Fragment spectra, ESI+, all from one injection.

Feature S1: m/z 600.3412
strong (>30%): 247.2420 [C18H31+] 265.2525 [C18H33O+] 339.2894 [C21H39O3+]
medium (5-30%): 67.0542 [C5H7+] 69.0699 [C5H9+] 81.0699 [C6H9+] 83.0855 [C6H11+] 95.0855 [C7H11+] 97.1011 [C7H13+] 109.1011 [C8H13+] 111.1168 [C8H15+] 121.1011 123.1168 135.1168 [C10H15+] 149.1325 [C11H17+] 202.0777 251.0467 252.0501 [C11H10NO6+] 283.2632 [C18H35O2+] 291.0781 292.0815 [C14H14NO6+] 357.3000 [C21H41O4+]
Call: Ion formula C27H54NO11S+; adduct and structure open. Class: Glycerolipids. Confidence 0.95. Retention 10.1 min.

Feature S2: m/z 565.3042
strong (>30%): 81.0699 [C6H9+] 83.0855 [C6H11+] 95.0855 [C7H11+] 109.0284 [C6H5O2+] 109.1011 [C8H13+] 111.0440 [C6H7O2+] 127.0389 [C6H7O3+] 191.0008 [C6H7O5S+] 202.0777 265.2526 [C18H33O+] 339.2895 [C21H39O3+] 565.3046 [C27H49O10S+ (precursor)]
medium (5-30%): 67.0542 [C5H7+] 69.0699 [C5H9+] 73.0284 [C3H5O2+] 85.0284 [C4H5O2+] 97.1012 [C7H13+] 99.0440 [C5H7O2+] 121.1012 132.9954 [C4H5O3S+] 135.1168 [C10H15+] 247.2420 [C18H31+]
Call: Ion formula C27H49O10S+; adduct and structure open. This ion alone may not settle the call. Confidence 0.91. Retention 10.2 min.

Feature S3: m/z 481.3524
strong (>30%): 69.0699 [C5H9+] 81.0699 [C6H9+] 83.0855 [C6H11+] 95.0855 [C7H11+] 97.1011 [C7H13+] 109.1012 [C8H13+] 125.0960 189.1122 [C9H17O4+] 202.0777 481.3525 [C28H49O6+ (precursor)]
medium (5-30%): 55.0542 [C4H7+] 67.0542 [C5H7+] 93.0698 [C7H9+] 97.0648 [C6H9O+] 99.0440 [C5H7O2+] 107.0855 [C8H11+] 113.0597 [C6H9O2+] 121.1011 123.0804 135.1168 [C10H15+] 137.0961 227.1277 [C12H19O4+]
Call: Ion formula C28H49O6+; adduct and structure open. May be an in-source fragment. Confidence 0.90. Retention 10.2 min.

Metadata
Source given for the study: environmental samples
Preparation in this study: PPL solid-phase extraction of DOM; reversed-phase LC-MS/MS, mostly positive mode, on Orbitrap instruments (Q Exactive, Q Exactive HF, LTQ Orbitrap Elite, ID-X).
Sample metadata: method: laboratory 19; extract: PPL solid-phase extraction; material: algae extract
Title: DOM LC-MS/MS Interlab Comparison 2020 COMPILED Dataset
